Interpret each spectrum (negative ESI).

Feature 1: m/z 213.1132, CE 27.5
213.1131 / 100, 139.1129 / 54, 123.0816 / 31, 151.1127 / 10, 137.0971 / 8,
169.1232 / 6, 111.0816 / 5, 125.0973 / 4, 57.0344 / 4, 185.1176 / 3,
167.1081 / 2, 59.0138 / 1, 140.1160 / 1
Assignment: C11H17O4-; most likely C11H18O4 as [M-H]-. No structure assigned. Confidence 0.99.
Peaks: 57.0344 C3H5O-; 111.0816 C7H11O-; 123.0816 C8H11O- (loss of C3H6O3); 125.0973 C8H13O- (loss of C3H4O3); 137.0971 C9H13O- (loss of C2H4O3); 139.1129 C9H15O- (loss of C2H2O3); 151.1127 C10H15O- (loss of CH2O3); 167.1081 C10H15O2- (loss of CH2O2); 169.1232 C10H17O2- (loss of CO2); 213.1131 C11H17O4- (precursor)

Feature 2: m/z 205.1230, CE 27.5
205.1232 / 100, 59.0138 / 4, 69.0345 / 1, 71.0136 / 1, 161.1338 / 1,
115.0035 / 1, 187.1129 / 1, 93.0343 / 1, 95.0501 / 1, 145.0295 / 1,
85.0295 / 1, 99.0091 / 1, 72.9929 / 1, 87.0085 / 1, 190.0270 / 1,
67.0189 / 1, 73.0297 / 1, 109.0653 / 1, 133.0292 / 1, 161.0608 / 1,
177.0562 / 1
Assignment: Composition C13H17O2-; not identified further. Confidence 0.94.
Peaks: 59.0138 C2H3O2-; 67.0189 C4H3O-; 69.0345 C4H5O-; 71.0136 C3H3O2-; 73.0297 C3H5O2-; 85.0295 C4H5O2-; 93.0343 C6H5O-; 95.0501 C6H7O-; 109.0653 C7H9O- (loss of C6H8O); 133.0292 C8H5O2- (loss of C5H12); 161.0608 C10H9O2- (loss of C3H8); 161.1338 C12H17- (loss of CO2); 187.1129 C13H15O- (loss of H2O); 205.1232 C13H17O2- (precursor)

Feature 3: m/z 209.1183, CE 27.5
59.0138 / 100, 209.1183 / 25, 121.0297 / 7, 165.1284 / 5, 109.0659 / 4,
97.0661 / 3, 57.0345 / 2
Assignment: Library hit: Jasmonic acid; C12H18O3; [M-H]-; CCC=CCC1C(=O)CCC1CC(=O)O.
Peaks: 57.0345 C3H5O-; 59.0138 C2H3O2- acetate or sugar cross-ring ion; 97.0661 C6H9O-; 109.0659 C7H9O-; 165.1284 C11H17O- (loss of CO2); 209.1183 C12H17O3- (precursor)

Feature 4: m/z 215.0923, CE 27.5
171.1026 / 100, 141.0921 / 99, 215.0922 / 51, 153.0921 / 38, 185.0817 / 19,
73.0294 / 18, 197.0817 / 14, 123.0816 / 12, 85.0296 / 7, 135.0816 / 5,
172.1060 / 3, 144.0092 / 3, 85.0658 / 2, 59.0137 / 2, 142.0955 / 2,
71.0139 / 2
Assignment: C10H15O5-; most likely C10H16O5 as [M-H]-. No structure assigned. Confidence 0.95.
Peaks: 73.0294 C3H5O2-; 85.0296 C4H5O2-; 123.0816 C8H11O- (loss of C2H4O4); 135.0816 C9H11O- (loss of CH4O4); 141.0921 C8H13O2- (loss of C2H2O3); 153.0921 C9H13O2- (loss of CH2O3); 171.1026 C9H15O3- (loss of CO2); 185.0817 C9H13O4- (loss of CH2O); 197.0817 C10H13O4- (loss of H2O); 215.0922 C10H15O5- (precursor)

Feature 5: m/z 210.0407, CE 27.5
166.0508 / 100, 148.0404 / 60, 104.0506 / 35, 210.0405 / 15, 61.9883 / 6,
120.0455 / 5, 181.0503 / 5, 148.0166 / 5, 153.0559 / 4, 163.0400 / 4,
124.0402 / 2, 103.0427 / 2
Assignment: C9H8NO5-; most likely C9H9NO5 as [M-H]-. No structure assigned. Confidence 0.96.
Peaks: 104.0506 C7H6N-; 120.0455 C7H6NO- (loss of C2H2O4); 148.0404 C8H6NO2- (loss of CH2O3); 166.0508 C8H8NO3- (loss of CO2); 210.0405 C9H8NO5- (precursor)
Chance of each structure for C9H9NO5 [M-H]-: 0.07 Betalamic acid, O=CC=C1C=C(C(=O)O)NC(C(=O)O)C1; 0.06 O=C(O)C(=O)C=CC1=CNC(C(=O)O)C1; 0.05 O=CC(C(=O)O)=C1C=CNC(C(=O)O)C1; 0.82 none of these

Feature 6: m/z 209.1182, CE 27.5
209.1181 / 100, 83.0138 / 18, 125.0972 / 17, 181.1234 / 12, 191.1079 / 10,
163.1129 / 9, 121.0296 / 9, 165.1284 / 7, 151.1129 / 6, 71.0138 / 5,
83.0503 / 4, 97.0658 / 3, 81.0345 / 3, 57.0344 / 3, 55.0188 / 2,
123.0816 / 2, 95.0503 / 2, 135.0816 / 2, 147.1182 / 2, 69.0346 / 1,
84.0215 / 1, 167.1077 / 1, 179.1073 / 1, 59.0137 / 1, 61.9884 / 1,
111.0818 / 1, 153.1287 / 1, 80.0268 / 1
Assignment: Composition C12H17O3-; not identified further. Confidence 1.00.
Peaks: 55.0188 C3H3O-; 57.0344 C3H5O-; 59.0137 C2H3O2-; 69.0346 C4H5O-; 71.0138 C3H3O2-; 81.0345 C5H5O-; 83.0138 C4H3O2-; 83.0503 C5H7O-; 95.0503 C6H7O-; 97.0658 C6H9O-; 111.0818 C7H11O- (loss of C5H6O2); 121.0296 C7H5O2- (loss of C5H12O); 123.0816 C8H11O- (loss of C4H6O2); 125.0972 C8H13O- (loss of C4H4O2); 135.0816 C9H11O- (loss of C3H6O2); 147.1182 C11H15- (loss of CH2O3); 151.1129 C10H15O- (loss of C2H2O2); 153.1287 C10H17O- (loss of C2O2); 163.1129 C11H15O- (loss of CH2O2); 165.1284 C11H17O- (loss of CO2); 167.1077 C10H15O2- (loss of C2H2O); 179.1073 C11H15O2- (loss of CH2O); 181.1234 C11H17O2- (loss of CO); 191.1079 C12H15O2- (loss of H2O); 209.1181 C12H17O3- (precursor)

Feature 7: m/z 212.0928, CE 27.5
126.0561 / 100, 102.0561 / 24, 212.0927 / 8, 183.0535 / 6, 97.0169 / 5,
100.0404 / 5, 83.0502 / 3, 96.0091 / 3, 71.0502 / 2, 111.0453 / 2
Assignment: C10H14NO4-; most likely C10H15NO4 as [M-H]-. No structure assigned. Confidence 0.99.
Peaks: 100.0404 C4H6NO2-; 102.0561 C4H8NO2-; 126.0561 C6H8NO2- (loss of C4H6O2); 212.0927 C10H14NO4- (precursor)
Chance of each structure for C10H15NO4 [M-H]-: 0.15 CCC1CC(=O)N(C(CC)C(=O)O)C1=O (in silico); 0.06 CCC1(CC(C)C(=O)O)NC(=O)CC1=O; 0.03 CC1=C(C)C(O)N(CCCC(=O)O)C1=O; 0.76 none of these

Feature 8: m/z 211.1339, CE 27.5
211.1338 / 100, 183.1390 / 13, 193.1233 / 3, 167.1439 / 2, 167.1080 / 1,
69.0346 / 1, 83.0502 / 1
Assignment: Composition C12H19O3-; not identified further. Likely class: Fatty Acyls. Confidence 1.00.
Peaks: 69.0346 C4H5O-; 167.1080 C10H15O2- (loss of C2H4O); 167.1439 C11H19O- (loss of CO2); 183.1390 C11H19O2- (loss of CO); 193.1233 C12H17O2- (loss of H2O); 211.1338 C12H19O3- (precursor)

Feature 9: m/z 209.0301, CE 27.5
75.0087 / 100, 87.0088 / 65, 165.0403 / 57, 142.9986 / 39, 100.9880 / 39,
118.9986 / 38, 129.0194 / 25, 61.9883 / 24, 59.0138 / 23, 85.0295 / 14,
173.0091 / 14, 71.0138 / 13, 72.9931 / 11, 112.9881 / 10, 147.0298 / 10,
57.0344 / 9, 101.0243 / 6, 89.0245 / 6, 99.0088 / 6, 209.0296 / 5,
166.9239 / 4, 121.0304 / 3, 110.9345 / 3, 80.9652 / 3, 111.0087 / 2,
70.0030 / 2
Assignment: Composition C6H9O8-; not identified further. Confidence 0.99.
Peaks: 57.0344 C3H5O-; 59.0138 C2H3O2-; 71.0138 C3H3O2-; 72.9931 C2HO3-; 75.0087 C2H3O3-; 85.0295 C4H5O2-; 87.0088 C3H3O3-; 89.0245 C3H5O3-; 99.0088 C4H3O3-; 100.9880 C3HO4-; 101.0243 C4H5O3-; 112.9881 C4HO4- (loss of C2H8O4); 118.9986 C3H3O5- (loss of C3H6O3); 129.0194 C5H5O4- (loss of CH4O4); 142.9986 C5H3O5- (loss of CH6O3); 147.0298 C5H7O5- (loss of CH2O3); 165.0403 C5H9O6- (loss of CO2); 173.0091 C6H5O6- (loss of 2 H2O); 209.0296 C6H9O8- (precursor)

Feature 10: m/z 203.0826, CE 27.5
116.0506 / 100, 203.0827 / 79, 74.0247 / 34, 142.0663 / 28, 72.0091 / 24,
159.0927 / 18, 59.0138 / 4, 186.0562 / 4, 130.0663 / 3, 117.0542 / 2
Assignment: Putatively Tryptophan (C11H12N2O2, [M-H]-): NC(Cc1c[nH]c2ccccc12)C(=O)O.
Peaks: 72.0091 C2H2NO2-; 74.0247 C2H4NO2- glycinate; 116.0506 C8H6N- from *c1c[nH]c2ccccc12; 130.0663 C9H8N- from *Cc1c[nH]c2ccccc12; 142.0663 C10H8N- (loss of CH3NO2); 159.0927 C10H11N2- (loss of CO2); 186.0562 C11H8NO2- (loss of NH3); 203.0827 C11H11N2O2- (precursor)

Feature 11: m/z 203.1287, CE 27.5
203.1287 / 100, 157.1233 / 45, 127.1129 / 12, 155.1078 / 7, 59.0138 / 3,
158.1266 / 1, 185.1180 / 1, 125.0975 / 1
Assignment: Composition C10H19O4-; not identified further. Confidence 1.00.
Peaks: 59.0138 C2H3O2-; 127.1129 C8H15O- (loss of C2H4O3); 155.1078 C9H15O2- (loss of CH4O2); 157.1233 C9H17O2- (loss of CH2O2); 203.1287 C10H19O4- (precursor)

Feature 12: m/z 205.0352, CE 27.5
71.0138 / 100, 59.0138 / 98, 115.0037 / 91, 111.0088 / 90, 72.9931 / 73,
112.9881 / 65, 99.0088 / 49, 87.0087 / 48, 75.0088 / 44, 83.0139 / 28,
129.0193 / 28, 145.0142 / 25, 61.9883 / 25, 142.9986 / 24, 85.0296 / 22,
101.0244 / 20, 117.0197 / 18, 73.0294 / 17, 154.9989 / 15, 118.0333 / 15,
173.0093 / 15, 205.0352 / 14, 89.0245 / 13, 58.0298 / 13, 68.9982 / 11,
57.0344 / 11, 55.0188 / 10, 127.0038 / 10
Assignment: Composition C7H9O7-; not identified further. Confidence 1.00.
Peaks: 55.0188 C3H3O-; 57.0344 C3H5O-; 59.0138 C2H3O2-; 68.9982 C3HO2-; 71.0138 C3H3O2-; 72.9931 C2HO3-; 73.0294 C3H5O2-; 75.0088 C2H3O3-; 83.0139 C4H3O2-; 85.0296 C4H5O2-; 87.0087 C3H3O3-; 89.0245 C3H5O3-; 99.0088 C4H3O3-; 101.0244 C4H5O3-; 111.0088 C5H3O3- (loss of C2H6O4); 112.9881 C4HO4- (loss of C3H8O3); 115.0037 C4H3O4- (loss of C3H6O3); 117.0197 C4H5O4- (loss of C3H4O3); 127.0038 C5H3O4- (loss of C2H6O3); 129.0193 C5H5O4- (loss of C2H4O3); 142.9986 C5H3O5- (loss of C2H6O2); 145.0142 C5H5O5- (loss of C2H4O2); 173.0093 C6H5O6- (loss of CH4O); 205.0352 C7H9O7- (precursor)

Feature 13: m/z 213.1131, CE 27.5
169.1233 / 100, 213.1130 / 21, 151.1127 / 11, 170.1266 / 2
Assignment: C11H17O4-; most likely C11H18O4 as [M-H]-. No structure assigned. Confidence 1.00.
Peaks: 151.1127 C10H15O- (loss of CH2O3); 169.1233 C10H17O2- (loss of CO2); 213.1130 C11H17O4- (precursor)

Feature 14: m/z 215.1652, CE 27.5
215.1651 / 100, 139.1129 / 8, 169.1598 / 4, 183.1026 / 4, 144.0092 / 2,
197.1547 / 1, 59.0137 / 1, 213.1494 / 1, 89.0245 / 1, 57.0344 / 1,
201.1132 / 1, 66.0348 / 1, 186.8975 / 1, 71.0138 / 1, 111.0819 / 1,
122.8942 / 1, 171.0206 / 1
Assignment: Composition C12H23O3-; not identified further. Confidence 1.00.
Peaks: 57.0344 C3H5O-; 59.0137 C2H3O2-; 71.0138 C3H3O2-; 89.0245 C3H5O3-; 111.0819 C7H11O-; 139.1129 C9H15O- (loss of C3H8O2); 169.1598 C11H21O- (loss of CH2O2); 197.1547 C12H21O2- (loss of H2O); 215.1651 C12H23O3- (precursor)

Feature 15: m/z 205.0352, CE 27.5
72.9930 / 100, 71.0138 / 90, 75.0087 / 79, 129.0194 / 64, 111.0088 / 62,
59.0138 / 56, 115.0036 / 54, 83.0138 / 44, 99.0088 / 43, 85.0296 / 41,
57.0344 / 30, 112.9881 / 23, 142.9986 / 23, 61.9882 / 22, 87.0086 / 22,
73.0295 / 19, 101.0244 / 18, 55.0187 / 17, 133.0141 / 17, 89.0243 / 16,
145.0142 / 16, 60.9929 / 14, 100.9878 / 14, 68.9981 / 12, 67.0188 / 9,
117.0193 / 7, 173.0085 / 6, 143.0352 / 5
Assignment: Ion formula probably C7H9O7-. Confidence 0.78.
Peaks: 55.0187 C3H3O-; 57.0344 C3H5O-; 59.0138 C2H3O2-; 60.9929 CHO3-; 67.0188 C4H3O-; 68.9981 C3HO2-; 71.0138 C3H3O2-; 72.9930 C2HO3-; 73.0295 C3H5O2-; 75.0087 C2H3O3-; 83.0138 C4H3O2-; 85.0296 C4H5O2-; 87.0086 C3H3O3-; 89.0243 C3H5O3-; 99.0088 C4H3O3-; 100.9878 C3HO4-; 101.0244 C4H5O3-; 111.0088 C5H3O3- (loss of C2H6O4); 112.9881 C4HO4- (loss of C3H8O3); 115.0036 C4H3O4- (loss of C3H6O3); 117.0193 C4H5O4- (loss of C3H4O3); 129.0194 C5H5O4- (loss of C2H4O3); 133.0141 C4H5O5- (loss of C3H4O2); 142.9986 C5H3O5- (loss of C2H6O2); 143.0352 C6H7O4- (loss of CH2O3); 145.0142 C5H5O5- (loss of C2H4O2)

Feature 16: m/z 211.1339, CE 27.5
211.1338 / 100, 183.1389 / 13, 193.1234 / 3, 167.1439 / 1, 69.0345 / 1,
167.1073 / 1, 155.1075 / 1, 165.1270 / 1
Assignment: Composition C12H19O3-; not identified further. Likely class: Fatty Acyls. Confidence 1.00.
Peaks: 69.0345 C4H5O-; 167.1073 C10H15O2- (loss of C2H4O); 167.1439 C11H19O- (loss of CO2); 183.1389 C11H19O2- (loss of CO); 193.1234 C12H17O2- (loss of H2O); 211.1338 C12H19O3- (precursor)

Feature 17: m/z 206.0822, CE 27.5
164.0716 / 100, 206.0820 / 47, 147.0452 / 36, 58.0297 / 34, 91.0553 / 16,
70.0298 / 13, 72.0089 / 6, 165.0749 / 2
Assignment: Putatively N-acetylphenylalanine (C11H13NO3, [M-H]-): CC(=O)NC(Cc1ccccc1)C(=O)O.
Peaks: 58.0297 C2H4NO-; 70.0298 C3H4NO-; 72.0089 C2H2NO2-; 91.0553 C7H7- from *Cc1ccccc1; 147.0452 C9H7O2- from *C(Cc1ccccc1)C(=O)O; 164.0716 C9H10NO2- (loss of C2H2O); 206.0820 C11H12NO3- (precursor)

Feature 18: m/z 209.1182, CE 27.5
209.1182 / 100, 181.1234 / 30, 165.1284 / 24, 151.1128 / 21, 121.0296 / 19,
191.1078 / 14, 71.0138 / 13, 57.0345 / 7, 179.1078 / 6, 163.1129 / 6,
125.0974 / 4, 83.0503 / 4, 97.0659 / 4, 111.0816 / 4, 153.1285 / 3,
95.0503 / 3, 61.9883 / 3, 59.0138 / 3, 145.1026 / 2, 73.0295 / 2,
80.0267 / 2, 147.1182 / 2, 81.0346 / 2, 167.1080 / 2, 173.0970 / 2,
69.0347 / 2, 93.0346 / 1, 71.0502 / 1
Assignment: Composition C12H17O3-; not identified further. Confidence 1.00.
Peaks: 57.0345 C3H5O-; 59.0138 C2H3O2-; 69.0347 C4H5O-; 71.0138 C3H3O2-; 71.0502 C4H7O-; 73.0295 C3H5O2-; 81.0346 C5H5O-; 83.0503 C5H7O-; 93.0346 C6H5O-; 95.0503 C6H7O-; 97.0659 C6H9O-; 111.0816 C7H11O- (loss of C5H6O2); 121.0296 C7H5O2- (loss of C5H12O); 125.0974 C8H13O- (loss of C4H4O2); 145.1026 C11H13- (loss of CH2O2 + H2O); 147.1182 C11H15- (loss of CH2O3); 151.1128 C10H15O- (loss of C2H2O2); 153.1285 C10H17O- (loss of C2O2); 163.1129 C11H15O- (loss of CH2O2); 165.1284 C11H17O- (loss of CO2); 167.1080 C10H15O2- (loss of C2H2O); 173.0970 C12H13O- (loss of 2 H2O); 179.1078 C11H15O2- (loss of CH2O); 181.1234 C11H17O2- (loss of CO); 191.1078 C12H15O2- (loss of H2O); 209.1182 C12H17O3- (precursor)

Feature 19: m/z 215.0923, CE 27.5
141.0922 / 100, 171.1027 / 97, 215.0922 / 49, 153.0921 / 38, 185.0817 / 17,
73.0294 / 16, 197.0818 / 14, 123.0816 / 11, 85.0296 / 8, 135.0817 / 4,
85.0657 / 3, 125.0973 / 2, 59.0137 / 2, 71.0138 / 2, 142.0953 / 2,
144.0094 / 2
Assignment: C10H15O5-; most likely C10H16O5 as [M-H]-. No structure assigned. Confidence 0.95.
Peaks: 73.0294 C3H5O2-; 85.0296 C4H5O2-; 123.0816 C8H11O- (loss of C2H4O4); 141.0922 C8H13O2- (loss of C2H2O3); 153.0921 C9H13O2- (loss of CH2O3); 171.1027 C9H15O3- (loss of CO2); 185.0817 C9H13O4- (loss of CH2O); 197.0818 C10H13O4- (loss of H2O); 215.0922 C10H15O5- (precursor)

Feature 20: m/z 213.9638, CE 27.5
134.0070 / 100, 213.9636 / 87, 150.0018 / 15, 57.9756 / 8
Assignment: C7H4NO3S2-; most likely C7H5NO3S2 as [M-H]-. No structure assigned. Likely class: Benzothiazoles. Confidence 1.00.
Peaks: 57.9756 CNS-; 134.0070 C7H4NS- (loss of SO3); 150.0018 C7H4NOS- (loss of O2S); 213.9636 C7H4NO3S2- (precursor)
Chance of each structure for C7H5NO3S2 [M-H]-: 0.50 2-Benzothiazolesulfonic acid, O=S(=O)(O)c1nc2ccccc2s1; 0.50 none of these

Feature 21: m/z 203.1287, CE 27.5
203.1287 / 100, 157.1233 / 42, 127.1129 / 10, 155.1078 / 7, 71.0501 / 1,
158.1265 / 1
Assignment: Composition C10H19O4-; not identified further. Confidence 1.00.
Peaks: 127.1129 C8H15O- (loss of C2H4O3); 155.1078 C9H15O2- (loss of CH4O2); 157.1233 C9H17O2- (loss of CH2O2); 203.1287 C10H19O4- (precursor)

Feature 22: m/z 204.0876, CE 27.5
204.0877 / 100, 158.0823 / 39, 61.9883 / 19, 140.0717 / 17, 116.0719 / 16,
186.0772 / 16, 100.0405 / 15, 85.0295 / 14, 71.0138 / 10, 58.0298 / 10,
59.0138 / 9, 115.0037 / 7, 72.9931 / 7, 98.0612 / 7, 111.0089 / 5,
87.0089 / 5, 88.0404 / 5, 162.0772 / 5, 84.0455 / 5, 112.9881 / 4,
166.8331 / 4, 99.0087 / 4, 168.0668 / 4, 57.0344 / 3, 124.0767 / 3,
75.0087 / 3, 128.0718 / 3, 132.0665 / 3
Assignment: Composition C8H14NO5-; not identified further. Confidence 0.99.
Peaks: 57.0344 C3H5O-; 58.0298 C2H4NO-; 59.0138 C2H3O2-; 71.0138 C3H3O2-; 72.9931 C2HO3-; 75.0087 C2H3O3-; 84.0455 C4H6NO-; 85.0295 C4H5O2-; 87.0089 C3H3O3-; 88.0404 C3H6NO2-; 98.0612 C5H8NO-; 99.0087 C4H3O3-; 100.0405 C4H6NO2-; 111.0089 C5H3O3- (loss of C3H11NO2); 115.0037 C4H3O4- (loss of C4H11NO); 116.0719 C5H10NO2- (loss of C3H4O3); 124.0767 C7H10NO- (loss of CH4O4); 128.0718 C6H10NO2- (loss of C2H4O3); 132.0665 C5H10NO3- (loss of C3H4O2); 140.0717 C7H10NO2- (loss of CH2O2 + H2O); 158.0823 C7H12NO3- (loss of CH2O2); 162.0772 C6H12NO4- (loss of C2H2O); 168.0668 C8H10NO3- (loss of 2 H2O); 186.0772 C8H12NO4- (loss of H2O); 204.0877 C8H14NO5- (precursor)

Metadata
Source given for the study: Boehmeria nivea
Instrument: Q Exactive
Data set: Reference metabolome of Boehmeria nivea, several tissues, redundant spectra removed
